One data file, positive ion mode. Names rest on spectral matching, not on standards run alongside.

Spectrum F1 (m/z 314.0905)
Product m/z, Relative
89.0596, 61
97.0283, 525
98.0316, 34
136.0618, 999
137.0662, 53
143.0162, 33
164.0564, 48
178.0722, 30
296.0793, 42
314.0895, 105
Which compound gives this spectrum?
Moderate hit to 5'-Deoxy-5'-(methylsulfinyl)adenosine, c1nc2c(N)ncnc2n1C1OC(CS(C)=O)C(O)C1O; C11H15N5O4S as [M+H]+. The formula is firmer than the structure. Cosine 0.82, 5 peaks. It comes off at 20 s.
Assigned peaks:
- 314.0895 C11H16N5O4S+ precursor
- 178.0722 C7H8N5O+
- 164.0564 C6H6N5O+
- 143.0162 C6H7O2S+
- 136.0618 C5H6N5+
- 97.0283 C5H5O2+

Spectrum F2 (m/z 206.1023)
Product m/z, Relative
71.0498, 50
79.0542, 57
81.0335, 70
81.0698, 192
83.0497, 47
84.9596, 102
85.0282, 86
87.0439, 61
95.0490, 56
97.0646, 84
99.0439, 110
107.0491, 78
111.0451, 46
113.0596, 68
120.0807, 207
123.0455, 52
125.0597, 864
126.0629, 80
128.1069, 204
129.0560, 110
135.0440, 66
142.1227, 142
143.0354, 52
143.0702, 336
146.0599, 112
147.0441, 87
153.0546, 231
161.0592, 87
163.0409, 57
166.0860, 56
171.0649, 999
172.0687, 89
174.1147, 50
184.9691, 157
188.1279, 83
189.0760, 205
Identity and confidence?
Ion formula C8H16NO5+; adduct and structure open. Estimated probability 1.00. It comes off at 26 s.
Assigned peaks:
- 189.0760 C8H13O5+ loss of NH3
- 171.0649 C8H11O4+ loss of H2O + NH3
- 153.0546 C8H9O3+ loss of 2 H2O + NH3
- 143.0702 C7H11O3+ loss of CH5NO2
- 135.0440 C8H7O2+ loss of H9NO3
- 129.0560 C6H9O3+ loss of C2H7NO2
- 125.0597 C7H9O2+ loss of CH7NO3
- 113.0596 C6H9O2+ loss of C2H7NO3
- 111.0451 C6H7O2+ loss of C2H9NO3
- 107.0491 C7H7O+ loss of CH9NO4
- 99.0439 C5H7O2+
- 97.0646 C6H9O+
- 95.0490 C6H7O+
- 87.0439 C4H7O2+
- 85.0282 C4H5O2+
- 83.0497 C5H7O+
- 81.0698 C6H9+
- 81.0335 C5H5O+
- 79.0542 C6H7+
- 71.0498 C4H7O+

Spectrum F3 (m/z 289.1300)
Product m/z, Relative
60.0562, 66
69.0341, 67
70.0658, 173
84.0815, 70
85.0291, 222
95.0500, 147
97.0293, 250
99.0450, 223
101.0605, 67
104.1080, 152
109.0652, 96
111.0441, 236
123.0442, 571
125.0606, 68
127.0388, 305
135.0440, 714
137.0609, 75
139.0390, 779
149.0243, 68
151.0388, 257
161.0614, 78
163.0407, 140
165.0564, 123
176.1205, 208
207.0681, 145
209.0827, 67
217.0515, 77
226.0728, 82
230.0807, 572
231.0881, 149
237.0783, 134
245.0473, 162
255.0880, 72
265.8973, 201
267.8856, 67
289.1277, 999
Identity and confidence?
Ion formula C14H17N4O3+; adduct and structure open. Estimated probability 0.98. It comes off at 31 s.
Assigned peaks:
- 289.1277 C14H17N4O3+ precursor
- 255.0880 C13H11N4O2+ loss of CH6O
- 237.0783 C13H9N4O+ loss of CH8O2
- 231.0881 C11H11N4O2+ loss of C3H6O
- 230.0807 C13H12NO3+ loss of CH5N3
- 209.0827 C12H9N4+ loss of C2H8O3
- 151.0388 C8H7O3+
- 149.0243 C8H5O3+
- 139.0390 C7H7O3+
- 137.0609 C8H9O2+
- 135.0440 C8H7O2+
- 127.0388 C6H7O3+
- 125.0606 C7H9O2+
- 123.0442 C7H7O2+
- 111.0441 C6H7O2+
- 109.0652 C7H9O+
- 101.0605 C5H9O2+
- 99.0450 C5H7O2+
- 97.0293 C5H5O2+
- 95.0500 C6H7O+
- 85.0291 C4H5O2+
- 84.0815 C5H10N+
- 70.0658 C4H8N+
- 69.0341 C4H5O+

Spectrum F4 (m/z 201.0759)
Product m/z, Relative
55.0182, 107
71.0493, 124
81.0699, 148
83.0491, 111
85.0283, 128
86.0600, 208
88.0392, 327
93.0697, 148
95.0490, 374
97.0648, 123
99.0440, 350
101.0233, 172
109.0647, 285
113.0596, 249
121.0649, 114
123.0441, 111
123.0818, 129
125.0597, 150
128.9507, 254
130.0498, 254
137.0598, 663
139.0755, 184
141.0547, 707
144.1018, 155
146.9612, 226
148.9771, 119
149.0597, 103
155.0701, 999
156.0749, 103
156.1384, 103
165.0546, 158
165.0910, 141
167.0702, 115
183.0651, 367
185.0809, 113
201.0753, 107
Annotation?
Ion formula C9H13O5+; adduct and structure open. Estimated probability 0.98. It comes off at 32 s.
Assigned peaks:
- 201.0753 C9H13O5+ precursor
- 183.0651 C9H11O4+ loss of H2O
- 165.0546 C9H9O3+ loss of 2 H2O
- 155.0701 C8H11O3+ loss of CH2O2
- 141.0547 C7H9O3+ loss of C2H4O2
- 139.0755 C8H11O2+ loss of CH2O3
- 137.0598 C8H9O2+ loss of CH2O2 + H2O
- 125.0597 C7H9O2+ loss of C2H4O3
- 123.0441 C7H7O2+ loss of C2H6O3
- 121.0649 C8H9O+ loss of CH4O4
- 113.0596 C6H9O2+ loss of C3H4O3
- 109.0647 C7H9O+ loss of C2H4O4
- 101.0233 C4H5O3+
- 99.0440 C5H7O2+
- 97.0648 C6H9O+
- 95.0490 C6H7O+
- 93.0697 C7H9+
- 85.0283 C4H5O2+
- 83.0491 C5H7O+
- 81.0699 C6H9+
- 71.0493 C4H7O+
- 55.0182 C3H3O+

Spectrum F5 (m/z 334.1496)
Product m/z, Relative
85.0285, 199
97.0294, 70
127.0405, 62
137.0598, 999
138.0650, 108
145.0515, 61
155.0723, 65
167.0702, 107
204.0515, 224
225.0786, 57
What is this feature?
Ion formula C14H24NO8+; adduct and structure open. Class: Organooxygen compounds. Estimated probability 1.00. It comes off at 34 s.
Assigned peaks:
- 204.0515 C7H10NO6+
- 167.0702 C9H11O3+
- 137.0598 C8H9O2+
- 97.0294 C5H5O2+
- 85.0285 C4H5O2+

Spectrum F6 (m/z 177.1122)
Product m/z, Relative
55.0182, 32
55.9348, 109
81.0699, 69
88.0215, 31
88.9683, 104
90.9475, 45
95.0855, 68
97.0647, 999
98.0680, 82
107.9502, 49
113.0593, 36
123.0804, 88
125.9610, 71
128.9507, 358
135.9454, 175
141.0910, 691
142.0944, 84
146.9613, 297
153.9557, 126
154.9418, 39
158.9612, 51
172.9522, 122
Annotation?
Likely formula C8H16O4 ([M+H]+, ion C8H17O4+). Estimated probability 0.93. It comes off at 34 s.
Chance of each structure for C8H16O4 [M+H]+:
- CC(O)C1(O)CCC(O)OC1C (in silico) 0.18
- 2,3-Dihydropyrenophorolic acid, CC(O)CCC(O)CCC(=O)O 0.04
- not listed 0.78
Assigned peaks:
- 141.0910 C8H13O2+ loss of 2 H2O
- 97.0647 C6H9O+ loss of C2H8O3
- 95.0855 C7H11+ loss of CH6O4
- 81.0699 C6H9+ loss of C2H8O4

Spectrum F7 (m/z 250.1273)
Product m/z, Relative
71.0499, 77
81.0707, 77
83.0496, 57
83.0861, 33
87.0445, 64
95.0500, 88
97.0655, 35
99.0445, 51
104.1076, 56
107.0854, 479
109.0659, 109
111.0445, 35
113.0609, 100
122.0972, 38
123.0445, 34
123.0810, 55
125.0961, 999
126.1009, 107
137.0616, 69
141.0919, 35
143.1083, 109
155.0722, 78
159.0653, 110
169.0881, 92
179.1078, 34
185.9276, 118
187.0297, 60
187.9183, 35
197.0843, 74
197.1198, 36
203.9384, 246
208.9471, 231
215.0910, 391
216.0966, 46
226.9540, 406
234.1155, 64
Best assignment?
Ion formula C10H20NO6+; adduct and structure open. This ion alone may not settle the call. Estimated probability 0.92. It comes off at 36 s.
Assigned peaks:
- 215.0910 C10H15O5+ loss of H2O + NH3
- 159.0653 C7H11O4+ loss of C3H9NO2
- 113.0609 C6H9O2+
- 109.0659 C7H9O+
- 107.0854 C8H11+
- 104.1076 C5H14NO+
- 99.0445 C5H7O2+
- 95.0500 C6H7O+
- 87.0445 C4H7O2+
- 83.0496 C5H7O+
- 81.0707 C6H9+
- 71.0499 C4H7O+

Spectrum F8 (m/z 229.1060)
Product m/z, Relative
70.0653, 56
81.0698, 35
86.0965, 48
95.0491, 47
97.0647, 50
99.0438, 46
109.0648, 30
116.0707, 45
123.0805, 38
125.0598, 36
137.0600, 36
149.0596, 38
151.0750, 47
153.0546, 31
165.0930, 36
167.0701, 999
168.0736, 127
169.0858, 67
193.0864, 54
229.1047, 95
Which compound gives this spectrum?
Likely formula C11H16O5 ([M+H]+, ion C11H17O5+). Estimated probability 0.82. It comes off at 37 s.
Assigned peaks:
- 229.1047 C11H17O5+ precursor
- 193.0864 C11H13O3+ loss of 2 H2O
- 169.0858 C9H13O3+ loss of C2H4O2
- 167.0701 C9H11O3+ loss of C2H6O2
- 151.0750 C9H11O2+ loss of C2H6O3
- 99.0438 C5H7O2+
- 97.0647 C6H9O+
- 95.0491 C6H7O+

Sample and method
Sample origin: Homo sapiens
Mass spectrometer: Q Exactive
Preparation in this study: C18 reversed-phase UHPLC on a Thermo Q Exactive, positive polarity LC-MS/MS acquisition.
Material: feces
Method: C18 RP-UHPLC, positive mode, Q Exactive
Project: ONR HumanStudy
